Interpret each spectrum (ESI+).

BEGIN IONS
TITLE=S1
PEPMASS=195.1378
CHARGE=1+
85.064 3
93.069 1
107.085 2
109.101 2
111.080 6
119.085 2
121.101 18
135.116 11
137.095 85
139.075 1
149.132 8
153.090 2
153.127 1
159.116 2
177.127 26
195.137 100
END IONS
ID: The ion is C12H19O2+. Confidence 1.00. tR 354 s.

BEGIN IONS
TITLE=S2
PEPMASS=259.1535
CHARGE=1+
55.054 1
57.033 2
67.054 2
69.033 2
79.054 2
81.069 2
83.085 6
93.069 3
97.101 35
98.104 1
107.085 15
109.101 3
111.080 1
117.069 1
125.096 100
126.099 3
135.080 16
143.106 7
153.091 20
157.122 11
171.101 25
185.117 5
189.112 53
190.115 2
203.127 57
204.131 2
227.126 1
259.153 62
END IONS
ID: Fragments: 203.127 C10H19O4+, 125.096 C8H13O+. C13H23O5+; most likely C13H22O5 as [M+H]+. No structure assigned. Confidence 0.86. tR 338 s.
Candidates for C13H22O5 [M+H]+, with the chance of each: 5% COC(=O)CCCCCCCC(=O)OCC1CO1 (in silico); 4% 9-[(3-methyloxiran-2-yl)methoxy]-9-oxononanoic acid, CC1OC1COC(=O)CCCCCCCC(=O)O; 3% 10-(oxiran-2-ylmethoxy)-10-oxodecanoic acid, O=C(O)CCCCCCCCC(=O)OCC1CO1; 88% something else

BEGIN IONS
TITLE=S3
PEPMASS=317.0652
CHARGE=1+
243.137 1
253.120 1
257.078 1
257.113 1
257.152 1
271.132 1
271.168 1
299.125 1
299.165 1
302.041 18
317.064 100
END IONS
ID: The ion is C16H13O7+. Likely class: Flavonoids. Confidence 1.00. tR 338 s.

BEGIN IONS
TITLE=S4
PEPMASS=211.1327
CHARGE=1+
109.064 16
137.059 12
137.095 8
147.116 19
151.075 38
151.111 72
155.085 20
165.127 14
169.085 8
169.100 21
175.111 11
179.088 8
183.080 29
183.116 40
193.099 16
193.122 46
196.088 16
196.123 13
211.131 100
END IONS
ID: The ion is C12H19O3+. Confidence 1.00. tR 336 s.
Candidates for C12H18O3 [M+H]+, with the chance of each: 15% Jasmonic acid, CCC=CCC1C(=O)CCC1CC(=O)O; 3% CCCCC=CC1CC2OC(=O)CC2O1; 82% something else

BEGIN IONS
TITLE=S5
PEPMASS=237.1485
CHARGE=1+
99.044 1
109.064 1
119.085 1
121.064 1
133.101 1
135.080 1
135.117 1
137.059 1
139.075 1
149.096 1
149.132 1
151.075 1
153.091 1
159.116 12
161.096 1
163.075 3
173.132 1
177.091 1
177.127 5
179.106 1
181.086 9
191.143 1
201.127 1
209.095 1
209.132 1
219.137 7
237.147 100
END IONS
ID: Fragment formulas: 219.137 C14H19O2+, 181.086 C10H13O3+, 159.116 C12H15+. The ion is C14H21O3+. Confidence 1.00. tR 324 s.

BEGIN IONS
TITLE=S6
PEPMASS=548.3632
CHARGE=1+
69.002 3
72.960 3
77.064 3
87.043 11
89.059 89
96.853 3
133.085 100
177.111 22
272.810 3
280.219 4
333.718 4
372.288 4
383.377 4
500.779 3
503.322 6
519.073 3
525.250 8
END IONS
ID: Peaks explained: 177.111 C8H17O4+, 133.085 C6H13O3+, 89.059 C4H9O2+. C24H54NO12+; most likely C24H50O12 as [M+NH4]+. No structure assigned. Likely class: Organooxygen compounds. Confidence 0.92. tR 231 s.
Candidates for C24H50O12 [M+NH4]+, with the chance of each: 13% CCOCCOCCOCCOCCOCCOCCOCCOCCOCCOCCOCCO (in silico); 87% something else

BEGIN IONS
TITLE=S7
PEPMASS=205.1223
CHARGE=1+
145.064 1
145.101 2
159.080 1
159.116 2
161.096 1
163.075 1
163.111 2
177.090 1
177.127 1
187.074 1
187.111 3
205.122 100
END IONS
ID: Fragments: 187.111 C13H15O+, 145.101 C11H13+. The ion is C13H17O2+. Confidence 1.00. tR 317 s.

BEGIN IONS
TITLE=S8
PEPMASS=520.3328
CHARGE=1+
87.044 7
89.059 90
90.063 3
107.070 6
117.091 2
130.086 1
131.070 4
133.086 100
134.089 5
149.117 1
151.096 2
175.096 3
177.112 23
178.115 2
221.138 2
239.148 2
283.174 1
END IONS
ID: Fragment formulas: 133.086 C6H13O3+, 89.059 C4H9O2+. C22H46O12, seen as [M+NH4]+. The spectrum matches undecaethylene glycol, OCCOCCOCCOCCOCCOCCOCCOCCOCCOCCOCCO (MSI level 2). No standard was run, so an isomer is possible. Class: Organic oxygen compounds / Organooxygen compounds. tR 233 s.

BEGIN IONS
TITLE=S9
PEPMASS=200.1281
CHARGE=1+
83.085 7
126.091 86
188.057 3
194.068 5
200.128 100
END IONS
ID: Assigned ions: 126.091 C7H12NO+, 83.085 C6H11+. The ion is C10H18NO3+. Confidence 1.00. tR 289 s.

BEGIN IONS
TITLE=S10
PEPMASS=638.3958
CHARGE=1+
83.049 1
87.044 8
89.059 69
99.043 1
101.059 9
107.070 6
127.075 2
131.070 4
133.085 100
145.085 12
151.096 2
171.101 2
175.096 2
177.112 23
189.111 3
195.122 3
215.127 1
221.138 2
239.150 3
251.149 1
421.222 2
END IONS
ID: Main product ions: 177.112 C8H17O4+, 145.085 C7H13O3+, 133.085 C6H13O3+, 89.059 C4H9O2+. C27H60NO15+; most likely C27H56O15 as [M+NH4]+. No structure assigned. Likely class: Glycerolipids. Confidence 0.96. tR 234 s.
Candidates for C27H56O15 [M+NH4]+, with the chance of each: 11% OCCOCCOCCOCCOCCOCCOCCOCCOCCOCCOCCOCOCCOCCO; 10% OCCOCCOCCOCCOCCOCCOCC(O)COCCOCCOCCOCCOCCOCCO (in silico); 79% something else

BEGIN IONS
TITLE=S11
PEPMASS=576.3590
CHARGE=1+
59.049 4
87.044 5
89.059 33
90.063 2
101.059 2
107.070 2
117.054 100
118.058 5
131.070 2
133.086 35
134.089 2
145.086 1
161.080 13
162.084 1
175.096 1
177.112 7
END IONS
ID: Fragments: 133.086 C6H13O3+, 117.054 C5H9O3+, 89.059 C4H9O2+. C25H54NO13+; most likely C25H50O13 as [M+NH4]+. No structure assigned. Likely class: Carboxylic acids and derivatives. Confidence 0.99. tR 268 s.
Candidates for C25H50O13 [M+NH4]+, with the chance of each: 29% CCOCCOCCOCCOCCOCCOCCOCCOCCOCCOCCOCC(=O)OC; 6% CCOC(=O)CCOCCOCCOCCOCCOCCOCCOCCOCCOCCOCCO; 65% something else

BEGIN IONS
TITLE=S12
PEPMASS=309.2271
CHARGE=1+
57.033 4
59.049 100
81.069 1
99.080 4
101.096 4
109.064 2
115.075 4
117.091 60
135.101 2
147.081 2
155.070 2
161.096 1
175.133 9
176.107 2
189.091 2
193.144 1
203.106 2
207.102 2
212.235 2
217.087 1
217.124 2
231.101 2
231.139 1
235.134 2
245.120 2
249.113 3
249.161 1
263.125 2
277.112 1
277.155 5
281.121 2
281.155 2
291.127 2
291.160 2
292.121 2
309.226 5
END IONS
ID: Assigned ions: 175.133 C9H19O3+, 117.091 C6H13O2+, 59.049 C3H7O+, 57.033 C3H5O+. C15H33O6+; most likely C15H32O6 as [M+H]+. No structure assigned. Likely class: Organooxygen compounds. Confidence 0.98. tR 301 s.
Candidates for C15H32O6 [M+H]+, with the chance of each: 30% PPG (5), CC(O)COC(C)COC(C)COC(C)COC(C)CO; 4% CC(O)COCC(C)OC(C)COCC(C)OC(C)CO; 4% CC(O)COC(C)COCC(C)OCC(C)OCC(C)O; 62% something else

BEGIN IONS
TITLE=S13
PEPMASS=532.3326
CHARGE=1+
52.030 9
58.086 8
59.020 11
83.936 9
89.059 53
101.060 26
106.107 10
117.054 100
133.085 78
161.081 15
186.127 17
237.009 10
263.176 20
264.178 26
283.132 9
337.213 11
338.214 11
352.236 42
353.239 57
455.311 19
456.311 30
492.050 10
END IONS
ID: Peaks explained: 133.085 C6H13O3+, 117.054 C5H9O3+. The ion is C23H50NO12+. Confidence 0.99. tR 260 s.

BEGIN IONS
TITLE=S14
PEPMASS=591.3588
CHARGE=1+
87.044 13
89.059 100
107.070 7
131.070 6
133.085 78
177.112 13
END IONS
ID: Fragments: 177.112 C8H17O4+, 133.085 C6H13O3+, 131.070 C6H11O3+, 89.059 C4H9O2+, 87.044 C4H7O2+. [M+H]+ of HO-PEG13-OH (C26H54O14); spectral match. OCCOCCOCCOCCOCCOCCOCCOCCOCCOCCOCCOCCOCCO. tR 251 s.

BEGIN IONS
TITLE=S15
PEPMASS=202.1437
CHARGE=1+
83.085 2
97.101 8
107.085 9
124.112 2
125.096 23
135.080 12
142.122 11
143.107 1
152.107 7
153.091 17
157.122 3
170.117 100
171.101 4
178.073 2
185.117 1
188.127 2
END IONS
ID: Fragment formulas: 170.117 C9H16NO2+, 153.091 C9H13O2+, 142.122 C8H16NO+, 135.080 C9H11O+, 125.096 C8H13O+, 107.085 C8H11+. C10H20NO3+; most likely C10H19NO3 as [M+H]+. No structure assigned. Likely class: Fatty Acyls. Confidence 0.99. tR 293 s.
Candidates for C10H19NO3 [M+H]+, with the chance of each: 42% methyl 9-amino-9-oxononanoate, COC(=O)CCCCCCCC(N)=O; 3% 10-amino-10-oxodecanoic acid, NC(=O)CCCCCCCCC(=O)O; 3% 8-amino-3,6-dimethyl-8-oxooctanoic acid, CC(CCC(C)CC(=O)O)CC(N)=O; 52% something else

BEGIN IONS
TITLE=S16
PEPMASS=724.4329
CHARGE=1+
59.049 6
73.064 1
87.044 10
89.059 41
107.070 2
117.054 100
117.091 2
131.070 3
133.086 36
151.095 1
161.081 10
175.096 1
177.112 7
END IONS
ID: Assigned ions: 117.054 C5H9O3+, 89.059 C4H9O2+. C31H66NO17+; most likely C31H62O17 as [M+NH4]+. No structure assigned. Likely class: Carboxylic acids and derivatives. Confidence 0.96. tR 300 s.
Candidates for C31H62O17 [M+NH4]+, with the chance of each: 44% COC(=O)COCCOCCOCCOCCOCCOCCOCCOCCOCCOCCOCCOCCOCCOCCO; 9% O=C(O)CCOCCOCCOCCOCCOCCOCCOCCOCCOCCOCCOCCOCCOCCOCCO; 47% something else

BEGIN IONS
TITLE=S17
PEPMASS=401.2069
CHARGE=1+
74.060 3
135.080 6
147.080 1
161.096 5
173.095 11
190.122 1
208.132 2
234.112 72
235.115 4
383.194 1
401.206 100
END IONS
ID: Peaks explained: 234.112 C13H16NO3+, 173.095 C12H13O+, 135.080 C9H11O+. C22H29N2O5+; most likely C22H28N2O5 as [M+H]+. No structure assigned. Confidence 0.87. tR 317 s.
Candidates for C22H28N2O5 [M+H]+, with the chance of each: 20% CC(Cc1ccc(OCC2CNC(=O)O2)cc1)NCC(O)COc1ccccc1 (in silico); 80% something else

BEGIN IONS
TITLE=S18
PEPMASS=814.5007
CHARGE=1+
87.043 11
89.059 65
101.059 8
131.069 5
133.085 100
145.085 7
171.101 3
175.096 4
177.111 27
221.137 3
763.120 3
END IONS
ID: Main product ions: 177.111 C8H17O4+, 133.085 C6H13O3+, 89.059 C4H9O2+, 87.043 C4H7O2+. C35H76NO19+; most likely C35H72O19 as [M+NH4]+. No structure assigned. Confidence 0.90. tR 263 s.
Candidates for C35H72O19 [M+NH4]+, with the chance of each: 8% OCCOCCOCCOCCOCCOCCOCCOCCOCCOCCOCCOCCOCCOCCOCCOCCOCC(O)CO (in silico); 5% OCCOCCOCCOCCOCC(COCCOCCOCCO)(COCCOCCOCCOCCO)COCCOCCOCCOCCO; 87% something else

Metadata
Source given for the study: environmental samples
Mass spectrometer: LTQ Orbitrap Elite
Material: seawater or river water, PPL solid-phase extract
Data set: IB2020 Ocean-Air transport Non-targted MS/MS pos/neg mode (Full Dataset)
